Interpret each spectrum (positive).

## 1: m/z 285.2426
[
1. mz[81.0701] = 218 = C6H9+
2. mz[83.0857] = 86 = C6H11+
3. mz[85.0649] = 112 = C5H9O+
4. mz[85.1014] = 126 = C6H13+
5. mz[93.0700] = 110 = C7H9+
6. mz[95.0856] = 387 = C7H11+
7. mz[107.0854] = 92 = C8H11+
8. mz[109.1012] = 212 = C8H13+
9. mz[119.0857] = 104 = C9H11+
10. mz[123.1169] = 100 = C9H15+
11. mz[129.0910] = 177 = C7H13O2+
12. mz[133.1015] = 127 = C10H13+
13. mz[137.0964] = 158 = C9H13O+
14. mz[183.1173] = 90
15. mz[189.1642] = 148 = C14H21+ (loss of C3H12O3)
16. mz[211.1115] = 100
17. mz[225.1268] = 216
18. mz[235.1695] = 182
19. mz[240.2326] = 136
20. mz[253.1237] = 131
21. mz[267.1705] = 97
22. mz[285.2426] = 1000 = C17H33O3+ (precursor)
]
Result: The ion is C17H33O3+. RT 601 s.

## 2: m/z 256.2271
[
1. mz[81.0701] = 716 = C6H9+
2. mz[83.0857] = 488 = C6H11+
3. mz[93.0700] = 158 = C7H9+
4. mz[95.0856] = 1000 = C7H11+
5. mz[97.1012] = 708 = C7H13+
6. mz[107.0856] = 176 = C8H11+
7. mz[109.1013] = 505 = C8H13+
8. mz[111.1169] = 295 = C8H15+
9. mz[119.0856] = 153 = C9H11+
10. mz[121.1012] = 448 = C9H13+
11. mz[123.1168] = 306 = C9H15+
12. mz[133.1012] = 270 = C10H13+
13. mz[135.1168] = 161 = C10H15+
14. mz[137.1325] = 171 = C10H17+
15. mz[139.1118] = 204 = C9H15O+
16. mz[147.1169] = 295
17. mz[151.1118] = 131
18. mz[161.1326] = 145 = C12H17+ (loss of C3H13NO2)
19. mz[165.1275] = 134
20. mz[203.1796] = 725 = C15H23+ (loss of 2 H2O + NH3)
21. mz[221.1902] = 417 = C15H25O+ (loss of H2O + NH3)
22. mz[256.2273] = 302 = C15H30NO2+ (precursor)
]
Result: The ion is C15H30NO2+. RT 602 s.

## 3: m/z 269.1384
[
1. mz[81.0702] = 43 = C6H9+
2. mz[83.0494] = 54 = C5H7O+
3. mz[95.0856] = 61 = C7H11+
4. mz[107.0857] = 43 = C8H11+
5. mz[109.1012] = 44 = C8H13+
6. mz[111.0441] = 76 = C6H7O2+
7. mz[115.0392] = 50 = C5H7O3+
8. mz[121.1013] = 51 = C9H13+
9. mz[123.1170] = 43 = C9H15+
10. mz[125.0234] = 87 = C6H5O3+
11. mz[133.1013] = 50 = C10H13+
12. mz[153.0548] = 107 = C8H9O3+
13. mz[153.0915] = 51 = C9H13O2+
14. mz[157.0501] = 62 = C7H9O4+
15. mz[181.0500] = 57 = C9H9O4+ (loss of C5H12O)
16. mz[181.0863] = 207 = C10H13O3+ (loss of C4H8O2)
17. mz[191.1065] = 79 = C12H15O2+ (loss of C2H6O3)
18. mz[209.1173] = 1000 = C12H17O3+ (loss of C2H4O2)
19. mz[213.1118] = 319 = C11H17O4+ (loss of C3H4O)
20. mz[237.1122] = 420 = C13H17O4+ (loss of CH4O)
21. mz[251.2009] = 76
]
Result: Likely formula C14H20O5 ([M+H]+, ion C14H21O5+). RT 602 s.

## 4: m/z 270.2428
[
1. mz[81.0702] = 122 = C6H9+
2. mz[83.0858] = 73 = C6H11+
3. mz[93.0700] = 61 = C7H9+
4. mz[95.0856] = 159 = C7H11+
5. mz[97.1013] = 67 = C7H13+
6. mz[107.0856] = 66 = C8H11+
7. mz[109.1015] = 71 = C8H13+
8. mz[121.1013] = 116 = C9H13+
9. mz[123.1172] = 55 = C9H15+
10. mz[133.1012] = 32 = C10H13+
11. mz[135.1171] = 52 = C10H15+
12. mz[147.1173] = 40 = C11H15+
13. mz[169.1048] = 55
14. mz[203.1801] = 43 = C15H23+ (loss of CH9NO2)
15. mz[210.1203] = 108
16. mz[214.1151] = 37
17. mz[221.1903] = 32 = C15H25O+ (loss of CH7NO)
18. mz[238.1164] = 60
19. mz[238.2168] = 296 = C15H28NO+ (loss of CH4O)
20. mz[242.2478] = 60 = C15H32NO+ (loss of CO)
21. mz[253.2166] = 53 = C16H29O2+ (loss of NH3)
22. mz[270.2431] = 1000 = C16H32NO2+ (precursor)
]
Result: The ion is C16H32NO2+. RT 602 s.

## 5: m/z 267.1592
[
1. mz[109.0649] = 61 = C7H9O+
2. mz[151.0756] = 120 = C9H11O2+
3. mz[193.1225] = 1000 = C12H17O2+ (loss of C3H6O2)
4. mz[211.0756] = 45
5. mz[235.1332] = 85 = C14H19O3+ (loss of CH4O)
6. mz[267.1595] = 234 = C15H23O4+ (precursor)
]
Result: Likely formula C15H22O4 ([M+H]+, ion C15H23O4+). RT 603 s.

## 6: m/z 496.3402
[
1. mz[86.0966] = 171 = C5H12N+
2. mz[104.1071] = 867 = C5H14NO+
3. mz[124.9999] = 67 = C2H6O4P+
4. mz[184.0735] = 1000 = C5H15NO4P+
5. mz[478.3297] = 96 = C24H49NO6P+ (loss of H2O)
6. mz[496.3404] = 223 = C24H51NO7P+ (precursor)
]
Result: [M+H]+ of LPC 16:0, C24H50NO7P (rule-based lipid annotation). RT 604 s.

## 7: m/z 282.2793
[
1. mz[81.0701] = 381 = C6H9+
2. mz[83.0857] = 591 = C6H11+
3. mz[93.0700] = 160 = C7H9+
4. mz[95.0856] = 401 = C7H11+
5. mz[97.0649] = 180 = C6H9O+
6. mz[97.1013] = 618 = C7H13+
7. mz[100.0757] = 201 = C5H10NO+
8. mz[107.0857] = 192 = C8H11+
9. mz[109.1013] = 235 = C8H13+
10. mz[111.0805] = 161 = C7H11O+
11. mz[111.1169] = 269 = C8H15+
12. mz[114.0916] = 250 = C6H12NO+
13. mz[121.1013] = 276 = C9H13+
14. mz[123.1170] = 105 = C9H15+
15. mz[125.0962] = 139 = C8H13O+
16. mz[128.1072] = 125 = C7H14NO+
17. mz[135.1169] = 392 = C10H15+
18. mz[149.1327] = 259 = C11H17+
19. mz[163.1485] = 142
20. mz[247.2424] = 486 = C18H31+ (loss of H2O + NH3)
21. mz[265.2529] = 378 = C18H33O+ (loss of NH3)
22. mz[282.2795] = 1000 = C18H36NO+ (precursor)
]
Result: The ion is C18H36NO+. Class: Fatty Acyls. RT 606 s.

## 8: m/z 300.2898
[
1. mz[81.0701] = 276 = C6H9+
2. mz[83.0857] = 349 = C6H11+
3. mz[85.0650] = 128 = C5H9O+
4. mz[93.0700] = 119 = C7H9+
5. mz[95.0856] = 304 = C7H11+
6. mz[97.1013] = 385 = C7H13+
7. mz[100.0758] = 139 = C5H10NO+
8. mz[107.0856] = 158 = C8H11+
9. mz[109.1014] = 204 = C8H13+
10. mz[111.0806] = 126 = C7H11O+
11. mz[111.1170] = 183 = C8H15+
12. mz[114.0916] = 129 = C6H12NO+
13. mz[121.1013] = 235 = C9H13+
14. mz[135.1169] = 257 = C10H15+
15. mz[149.1325] = 199 = C11H17+
16. mz[163.1482] = 248 = C12H19+
17. mz[181.1589] = 122
18. mz[198.1853] = 112 = C12H24NO+
19. mz[247.2423] = 338 = C18H31+ (loss of 2 H2O + NH3)
20. mz[265.2526] = 320 = C18H33O+ (loss of H2O + NH3)
21. mz[268.2270] = 318
22. mz[282.2794] = 1000 = C18H36NO+ (loss of H2O)
]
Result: The ion is C18H38NO2+. RT 607 s.

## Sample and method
Source given for the study: Ocean Environmental Samples
Instrument: Q Exactive
Sample metadata: method: Q Exactive
Study: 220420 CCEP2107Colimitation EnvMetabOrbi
